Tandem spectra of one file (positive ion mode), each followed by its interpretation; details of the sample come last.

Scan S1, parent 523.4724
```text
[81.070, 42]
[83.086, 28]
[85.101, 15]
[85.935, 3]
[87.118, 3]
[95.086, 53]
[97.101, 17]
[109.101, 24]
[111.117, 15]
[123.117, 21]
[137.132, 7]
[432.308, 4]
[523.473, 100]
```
Ion formula probably C33H63O4+. RT = 5.8 min.
Peak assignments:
- 523.473 = precursor
- 137.132 = C10H17+
- 123.117 = C9H15+
- 111.117 = C8H15+
- 109.101 = C8H13+
- 97.101 = C7H13+
- 95.086 = C7H11+
- 87.118 = C6H15+
- 85.101 = C6H13+
- 83.086 = C6H11+
- 81.070 = C6H9+

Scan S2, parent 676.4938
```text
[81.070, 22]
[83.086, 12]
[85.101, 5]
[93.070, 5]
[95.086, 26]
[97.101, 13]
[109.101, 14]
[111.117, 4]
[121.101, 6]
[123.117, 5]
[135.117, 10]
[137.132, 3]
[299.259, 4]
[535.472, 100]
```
phosphatidylethanolamine; PE 31:1; C36H70NO8P; [M+H]+. Only the total of carbons and double bonds is known. RT = 5.8 min.
Peak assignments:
- 535.472 = C34H63O4+ (C2H8NO4P lost)
- 135.117 = C10H15+
- 123.117 = C9H15+
- 121.101 = C9H13+
- 109.101 = C8H13+
- 97.101 = C7H13+
- 95.086 = C7H11+
- 93.070 = C7H9+
- 85.101 = C6H13+
- 83.086 = C6H11+
- 81.070 = C6H9+

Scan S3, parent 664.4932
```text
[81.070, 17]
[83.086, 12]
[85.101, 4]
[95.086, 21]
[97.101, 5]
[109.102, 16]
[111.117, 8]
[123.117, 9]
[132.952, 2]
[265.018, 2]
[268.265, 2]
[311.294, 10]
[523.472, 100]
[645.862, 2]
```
Fragments are those of a phosphatidylethanolamine. Mass fits PE 30:0, C35H70NO8P, as [M+H]+. Only the total of carbons and double bonds is known. RT = 5.9 min.
Peak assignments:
- 523.472 = C33H63O4+ (C2H8NO4P lost)
- 311.294 = C20H39O2+
- 123.117 = C9H15+
- 111.117 = C8H15+
- 109.102 = C8H13+
- 97.101 = C7H13+
- 95.086 = C7H11+
- 83.086 = C6H11+
- 81.070 = C6H9+

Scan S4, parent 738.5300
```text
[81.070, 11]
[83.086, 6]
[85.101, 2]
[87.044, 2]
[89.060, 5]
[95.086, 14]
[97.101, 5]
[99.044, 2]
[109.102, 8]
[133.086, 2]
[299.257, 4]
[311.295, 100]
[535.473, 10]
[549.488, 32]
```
Lipid: PG 32:1 (C38H73O10P, [M+NH4]+). RT = 5.9 min.
Peak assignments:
- 549.488 = C35H65O4+ (C3H12NO6P lost)
- 535.473 = C34H63O4+
- 311.295 = C20H39O2+
- 299.257 = C18H35O3+
- 109.102 = C8H13+
- 97.101 = C7H13+
- 95.086 = C7H11+
- 83.086 = C6H11+
- 81.070 = C6H9+

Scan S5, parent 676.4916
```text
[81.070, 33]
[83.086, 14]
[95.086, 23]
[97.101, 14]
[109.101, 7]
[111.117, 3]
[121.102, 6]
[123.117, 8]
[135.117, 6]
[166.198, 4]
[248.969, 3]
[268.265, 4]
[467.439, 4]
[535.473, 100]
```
Level 3: PE 31:1 | C36H70NO8P | [M+H]+. RT = 5.9 min.
Peak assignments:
- 535.473 = C34H63O4+ (C2H8NO4P lost)
- 268.265 = C17H34NO+
- 135.117 = C10H15+
- 123.117 = C9H15+
- 121.102 = C9H13+
- 109.101 = C8H13+
- 97.101 = C7H13+
- 95.086 = C7H11+
- 83.086 = C6H11+
- 81.070 = C6H9+

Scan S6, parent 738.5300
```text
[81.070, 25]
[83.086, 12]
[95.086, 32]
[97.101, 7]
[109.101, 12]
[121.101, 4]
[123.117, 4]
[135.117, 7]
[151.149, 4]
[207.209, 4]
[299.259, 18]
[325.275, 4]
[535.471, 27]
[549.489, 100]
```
PG 32:1, C38H73O10P, [M+NH4]+; phosphatidylglycerol (or its isomer BMP) by its class-specific fragments. RT = 5.9 min.
Peak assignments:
- 549.489 = C35H65O4+ (C3H12NO6P lost)
- 535.471 = C34H63O4+
- 325.275 = C20H37O3+
- 299.259 = C18H35O3+
- 135.117 = C10H15+
- 123.117 = C9H15+
- 109.101 = C8H13+
- 97.101 = C7H13+
- 95.086 = C7H11+
- 83.086 = C6H11+
- 81.070 = C6H9+

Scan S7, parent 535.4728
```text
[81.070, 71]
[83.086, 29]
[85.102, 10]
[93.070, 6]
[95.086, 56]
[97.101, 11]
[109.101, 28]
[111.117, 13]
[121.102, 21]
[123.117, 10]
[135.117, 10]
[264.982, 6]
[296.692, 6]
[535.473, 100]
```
Composition C34H63O4+; not identified further. Class: Glycerolipids. RT = 5.9 min.
Peak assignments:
- 535.473 = precursor
- 135.117 = C10H15+
- 123.117 = C9H15+
- 121.102 = C9H13+
- 111.117 = C8H15+
- 109.101 = C8H13+
- 97.101 = C7H13+
- 95.086 = C7H11+
- 93.070 = C7H9+
- 85.102 = C6H13+
- 83.086 = C6H11+
- 81.070 = C6H9+

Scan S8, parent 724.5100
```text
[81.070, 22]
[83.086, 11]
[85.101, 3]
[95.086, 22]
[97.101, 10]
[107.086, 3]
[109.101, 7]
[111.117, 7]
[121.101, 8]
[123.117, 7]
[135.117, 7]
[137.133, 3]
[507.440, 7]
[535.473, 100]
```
[M+NH4]+ of PG 31:1, C37H71O10P (rule-based lipid annotation). RT = 5.8 min.
Peak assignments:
- 535.473 = C34H63O4+ (C3H12NO6P lost)
- 507.440 = C32H59O4+
- 135.117 = C10H15+
- 123.117 = C9H15+
- 121.101 = C9H13+
- 111.117 = C8H15+
- 109.101 = C8H13+
- 97.101 = C7H13+
- 95.086 = C7H11+
- 83.086 = C6H11+
- 81.070 = C6H9+

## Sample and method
Organism or sample type: Bacillus cereus
Instrument: Q Exactive
Preparation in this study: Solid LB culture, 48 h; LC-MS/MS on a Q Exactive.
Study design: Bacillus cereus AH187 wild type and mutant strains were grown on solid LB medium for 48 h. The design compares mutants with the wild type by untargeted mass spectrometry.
Time: 48 h
Medium: LB agar
Genotype: eps mutant
Strain: AH187
Project: Baccereus
